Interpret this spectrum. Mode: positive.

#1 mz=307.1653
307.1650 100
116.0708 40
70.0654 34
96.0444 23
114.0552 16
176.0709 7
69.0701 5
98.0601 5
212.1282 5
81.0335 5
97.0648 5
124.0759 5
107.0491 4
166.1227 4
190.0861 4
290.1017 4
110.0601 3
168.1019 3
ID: Ion formula probably C16H23N2O4+. Retention 133 s.
Fragment ions: 307.1650: precursor; 212.1282: C11H18NO3+ loss of C5H5NO; 190.0861: C11H12NO2+; 176.0709: C10H10NO2+; 168.1019: C9H14NO2+; 166.1227: C10H16NO+; 124.0759: C7H10NO+; 116.0708: C5H10NO2+; 114.0552: C5H8NO2+; 110.0601: C6H8NO+; 107.0491: C7H7O+; 98.0601: C5H8NO+; 97.0648: C6H9O+; 96.0444: C5H6NO+; 81.0335: C5H5O+; 70.0654: C4H8N+; 69.0701: C5H9+

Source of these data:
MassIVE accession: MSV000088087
